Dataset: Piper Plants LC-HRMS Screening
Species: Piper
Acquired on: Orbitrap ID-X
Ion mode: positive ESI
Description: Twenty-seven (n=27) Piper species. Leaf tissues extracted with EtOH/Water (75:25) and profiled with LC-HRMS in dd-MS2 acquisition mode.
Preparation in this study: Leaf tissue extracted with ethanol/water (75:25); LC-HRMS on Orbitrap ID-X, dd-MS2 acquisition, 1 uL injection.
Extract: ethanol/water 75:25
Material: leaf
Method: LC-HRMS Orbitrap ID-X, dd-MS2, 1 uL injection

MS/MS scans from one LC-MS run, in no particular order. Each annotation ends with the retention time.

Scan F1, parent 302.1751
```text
57.0696 55 <C4H9+>
81.0695 54 <C6H9+>
103.0538 316 <C8H7+>
131.0488 1000 <C9H7O+>
135.0438 148 <C8H7O2+>
161.0596 185 <C10H9O2+>
```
Ion formula C18H24NO3+; adduct and structure open. tR 10.05 min.

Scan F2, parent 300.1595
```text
72.0805 72 <C4H10N+>
98.0598 97 <C5H8NO+>
103.0540 266 <C8H7+>
124.0756 130 <C7H10NO+>
131.0490 1000 <C9H7O+>
135.0440 56 <C8H7O2+>
161.0598 231 <C10H9O2+>
```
C18H22NO3+; most likely C18H21NO3 as [M+H]+. No structure assigned. tR 9.63 min.

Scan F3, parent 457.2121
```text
133.0649 46 <C9H9O+>
150.0550 125 <C8H8NO2+>
161.0597 1000 <C10H9O2+>
230.1179 145 <C14H16NO2+>
```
Ion formula C28H29N2O4+; adduct and structure open. tR 10.40 min.

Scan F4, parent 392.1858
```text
98.0599 241 <C5H8NO+>
121.0646 772 <C8H9O+>
147.0804 42 <C10H11O+>
149.0233 195 <C8H5O3+>
150.0267 77
151.0755 106 <C9H11O2+>
159.0803 56 <C11H11O+>
161.0598 51 <C10H9O2+>
184.0756 309 <C12H10NO+>
216.1019 346 <C13H14NO2+>
248.0832 119 <C17H12O2+•>
249.0909 113 <C17H13O2+>
263.1068 149 <C18H15O2+>
264.0815 41
264.1143 1000 <C18H16O2+•>
265.0857 95 <C17H13O3+>
280.1097 641 <C18H16O3+•>
284.1283 449 <C17H18NO3+>
295.1329 897 <C19H19O3+ loss of C5H7NO>
```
Level 4: C24H26NO4+. tR 9.55 min.

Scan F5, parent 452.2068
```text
89.0594 99
96.0442 110 <C5H6NO+>
98.0601 128 <C5H8NO+>
121.0645 1000 <C8H9O+>
135.0439 144 <C8H7O2+>
159.0801 109 <C11H11O+>
161.0596 179 <C10H9O2+>
167.0702 374 <C9H11O3+>
173.0962 72 <C12H13O+>
195.0649 149 <C10H11O4+>
201.0906 62 <C13H13O2+>
233.0810 120 <C13H13O4+>
233.1184 71
241.1101 493 <C15H15NO2+•>
247.1203 165 <C14H17NO3+•>
260.8062 65
272.1285 436 <C16H18NO3+>
273.1125 100 <C16H17O4+>
275.1294 177 <C19H17NO+•>
281.1142 69
290.1391 521 <C16H20NO4+>
350.0955 67
```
Ion formula probably C26H30NO6+. This ion alone may not settle the call. tR 9.77 min.

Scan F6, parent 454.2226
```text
133.0647 55 <C9H9O+>
161.0595 1000 <C10H9O2+>
165.0910 61 <C10H13O2+>
168.0781 80
193.0858 427 <C11H13O3+>
210.0888 73
225.1122 375 <C12H17O4+>
```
Ion formula C26H32NO6+; adduct and structure open. tR 10.14 min.

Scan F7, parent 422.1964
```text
98.0596 266 <C5H8NO+>
121.0643 414 <C8H9O+>
147.0801 303 <C10H11O+>
151.0749 186 <C9H11O2+>
152.0699 66 <C8H10NO2+>
159.0799 173 <C11H11O+>
161.0595 92 <C10H9O2+>
178.0622 79
181.0856 255 <C10H13O3+>
186.0918 67 <C12H12NO+>
215.0706 108 <C13H11O3+>
216.1019 100 <C13H14NO2+>
254.1175 206 <C16H16NO2+>
260.0915 230 <C14H14NO4+>
262.0981 69
278.0947 86
279.1017 197 <C18H15O3+>
293.1168 92 <C19H17O3+>
294.1252 1000 <C19H18O3+•>
295.0958 126 <C18H15O4+>
310.1201 552 <C19H18O4+•>
325.1432 408 <C20H21O4+ loss of C5H7NO>
```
Ion formula probably C25H28NO5+. tR 9.81 min.

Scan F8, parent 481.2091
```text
241.0947 532 <C12H14N2NaO2+>
252.0992 1000 <C14H15NNaO2+>
481.2088 906 <C28H30N2NaO4+ precursor>
```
C28H30N2NaO4+; most likely C14H15NO2 as [2M+Na]+. No structure assigned. This ion alone may not settle the call. tR 10.19 min.

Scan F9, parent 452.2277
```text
121.0647 112 <C8H9O+>
137.0597 68 <C8H9O2+>
151.0754 95 <C9H11O2+>
161.0597 85 <C10H9O2+>
167.0703 327 <C9H11O3+>
173.0962 87 <C12H13O+>
179.0704 70 <C10H11O3+>
180.0783 84
181.0859 1000 <C10H13O3+>
191.0702 79 <C11H11O3+>
192.0780 70
193.0859 165 <C11H13O3+>
195.1015 614 <C11H15O3+>
201.0909 115 <C13H13O2+>
206.0938 88
224.1046 73
233.1176 176 <C14H17O3+>
300.0995 75
315.1230 74
316.1307 154 <C18H20O5+•>
332.1253 145 <C18H20O6+•>
346.1409 116 <C19H22O6+•>
```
C23H34NO8+; most likely C23H30O8 as [M+NH4]+. No structure assigned. tR 9.54 min.

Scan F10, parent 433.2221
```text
151.0752 57 <C9H11O2+>
169.0859 55 <C9H13O3+ from *c1cc(OC)c(OC)c(OC)c1>
181.0857 1000 <C10H13O3+>
194.0936 49
195.0650 119 <C10H11O4+>
195.1013 105 <C11H15O3+>
197.0806 146 <C10H13O4+>
209.1171 280 <C12H17O3+>
216.1145 155 <C14H16O2+•>
232.1095 48
247.1328 80 <C15H19O3+>
265.1434 175 <C15H21O4+ from *C1OC(c2cc(OC)c(OC)c(OC)c2)C(C)C1C>
```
Neutral formula C24H32O7 ([M+H]+); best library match 3,4-dimethyl-2,5-bis(3,4,5-trimethoxyphenyl)oxolane, SMILES COc1cc(C2OC(c3cc(OC)c(OC)c(OC)c3)C(C)C2C)cc(OC)c1OC. tR 9.81 min.

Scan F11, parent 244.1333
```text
56.0492 51 <C3H6N+>
67.0539 56 <C5H7+>
82.0284 282 <C4H4NO+>
82.0647 93 <C5H8N+>
84.0440 850 <C4H6NO+>
105.0695 78 <C8H9+>
110.0597 192 <C6H8NO+>
112.0754 154 <C6H10NO+>
133.0646 336 <C9H9O+>
161.0595 1000 <C10H9O2+ loss of C5H9N>
```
Ion formula C15H18NO2+; adduct and structure open. Likely class: Cinnamic acids and derivatives. tR 9.99 min.

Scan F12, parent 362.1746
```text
98.0599 250 <C5H8NO+>
110.0599 43 <C6H8NO+>
121.0646 1000 <C8H9O+>
159.0801 135 <C11H11O+>
186.0913 129 <C12H12NO+>
218.0727 113 <C16H10O+•>
233.0960 206 <C17H13O+>
234.1038 394 <C17H14O+•>
250.0985 659 <C17H14O2+•>
254.1172 157 <C16H16NO2+>
265.1219 648 <C18H17O2+ loss of C5H7NO>
```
Precursor ion composition C23H24NO3+; no structure assigned. tR 10.34 min.

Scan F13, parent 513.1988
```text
118.8901 14
121.0639 13 <C8H9O+>
134.0593 21 <C8H8NO+>
151.0879 13
161.0591 138 <C10H9O2+>
167.0690 18 <C9H11O3+>
181.0857 47 <C10H13O3+>
182.0891 34
238.0839 22 <C13H13NNaO2+>
252.0991 280 <C14H15NNaO2+>
267.0867 40 <C13H15O6+>
268.0937 93 <C14H15NNaO3+>
269.1018 101 <C13H17O6+>
269.3157 13
311.1416 21 <C23H19O+>
333.1205 26 <C18H18N2NaO3+>
334.1015 22
336.1200 38 <C18H19NNaO4+>
390.9727 14
513.1985 1000 <C28H30N2NaO6+ precursor>
```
Ion formula C28H30N2NaO6+; adduct and structure open. This ion alone may not settle the call. tR 9.51 min.

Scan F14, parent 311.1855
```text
83.0487 40 <C5H7O+>
111.0437 141 <C6H7O2+>
125.0593 41 <C7H9O2+>
153.0543 178 <C8H9O3+>
181.0493 44 <C9H9O4+>
181.1224 58 <C11H17O2+>
191.1065 82 <C12H15O2+>
209.1172 1000 <C12H17O3+>
237.1122 78 <C13H17O4+ loss of C4H10O>
```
Ion formula C17H27O5+; adduct and structure open. tR 9.63 min.

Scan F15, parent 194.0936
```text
55.0179 106 <C3H3O+>
68.9971 57 <C3HO2+>
79.0542 75 <C6H7+>
85.0284 72 <C4H5O2+>
91.0542 877 <C7H7+>
93.0699 63 <C7H9+>
95.0491 86 <C6H7O+ loss of C5H7O2>
103.0542 82 <C8H7+ loss of C3H7O3>
105.0699 68 <C8H9+ loss of C3H5O3>
108.0569 49
109.0648 58 <C7H9O+ loss of C4H5O2>
119.0492 1000 <C8H7O+ loss of C3H7O2>
121.0649 223 <C8H9O+ loss of C3H5O2>
123.0441 184 <C7H7O2+ loss of C4H7O>
123.0805 264 <C8H11O+ loss of C3H3O2>
133.0285 130 <C8H5O2+ loss of C3H9O>
133.0649 110 <C9H9O+ loss of C2H5O2>
137.0598 140 <C8H9O2+ loss of C3H5O>
147.0442 814 <C9H7O2+ loss of C2H7O>
151.0755 760 <C9H11O2+ loss of C2H3O>
161.0598 56 <C10H9O2+ loss of CH5O>
179.0705 344 <C10H11O3+ loss of CH3>
```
Precursor ion composition C11H14O3+; no structure assigned. tR 9.78 min.

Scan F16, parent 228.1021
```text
68.0491 285 <C4H6N+>
96.0441 440 <C5H6NO+>
98.0597 44 <C5H8NO+>
133.0646 468 <C9H9O+ loss of C5H5NO>
134.0679 48
135.0708 44
161.0596 1000 <C10H9O2+ loss of C4H5N>
162.0631 41
163.0653 73
```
Ion formula C14H14NO2+; adduct and structure open. tR 10.39 min.

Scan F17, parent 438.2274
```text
68.0494 55 <C4H6N+>
69.0334 52 <C4H5O+>
96.0443 174 <C5H6NO+>
138.0914 678 <C8H12NO+>
161.0598 588 <C10H9O2+>
221.0812 155 <C12H13O4+>
230.1179 1000 <C14H16NO2+>
```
Ion formula C26H32NO5+; adduct and structure open. tR 10.52 min.

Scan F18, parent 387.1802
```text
93.0693 54
107.0486 260 <C7H7O+>
121.0643 91 <C8H9O+>
125.0594 47
145.1008 283 <C11H13+>
155.0853 73
158.0725 122 <C11H10O+•>
167.0700 696 <C9H11O3+>
173.0960 595 <C12H13O+>
181.0857 1000 <C10H13O3+>
195.1015 80 <C11H15O3+>
201.0905 379 <C13H13O2+>
233.1174 138 <C14H17O3+>
```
Fragransin B2, C22H28O7, [M+H-H2O]+, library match (level 2). SMILES COc1cc(C2OC(c3cc(OC)c(O)c(OC)c3)C(C)C2C)cc(OC)c1O. tR 9.97 min.

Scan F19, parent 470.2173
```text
84.0443 116 <C4H6NO+>
94.0651 167 <C6H8N+>
121.0648 532 <C8H9O+>
122.0600 214 <C7H8NO+>
123.0440 340 <C7H7O2+>
140.0707 396 <C7H10NO2+>
161.0598 160 <C10H9O2+>
195.1015 278 <C11H15O3+>
202.0988 221 <C13H14O2+•>
204.1146 282 <C13H16O2+•>
218.0940 532 <C13H14O3+•>
231.1015 108 <C14H15O3+>
233.1173 256 <C14H17O3+>
235.1331 1000 <C14H19O3+>
241.1100 377 <C15H15NO2+•>
242.0938 316 <C15H14O3+•>
245.1173 117 <C15H17O3+>
247.1207 135 <C14H17NO3+•>
260.1042 103 <C15H16O4+•>
263.1279 354 <C15H19O4+>
272.1284 472 <C16H18NO3+>
290.1390 715 <C16H20NO4+>
```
Ion formula probably C26H32NO7+. tR 9.80 min.

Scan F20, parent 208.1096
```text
79.0541 84 <C6H7+>
91.0541 113 <C7H7+ benzyl/tropylium>
95.0490 47 <C6H7O+>
103.0541 69 <C8H7+>
105.0697 305 <C8H9+>
107.0490 151 <C7H7O+>
109.0647 90 <C7H9O+ loss of C5H7O2>
115.0541 48 <C9H7+ loss of C3H9O3>
118.0413 53
124.0518 114 <C7H8O2+•>
125.0596 53
133.0647 261 <C9H9O+ loss of C3H7O2>
134.0725 49
135.0803 96 <C9H11O+ loss of C3H5O2>
137.0596 856 <C8H9O2+ loss of C4H7O>
150.0674 269 <C9H10O2+•>
151.0753 64 <C9H11O2+ loss of C3H5O>
162.0674 200 <C10H10O2+•>
165.0909 1000 <C10H13O2+ loss of C2H3O>
193.0858 285 <C11H13O3+ loss of CH3>
```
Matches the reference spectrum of alpha-Asarone. Formula C12H16O3, ion [M]+, structure CC=Cc1cc(OC)c(OC)cc1OC. tR 9.80 min.
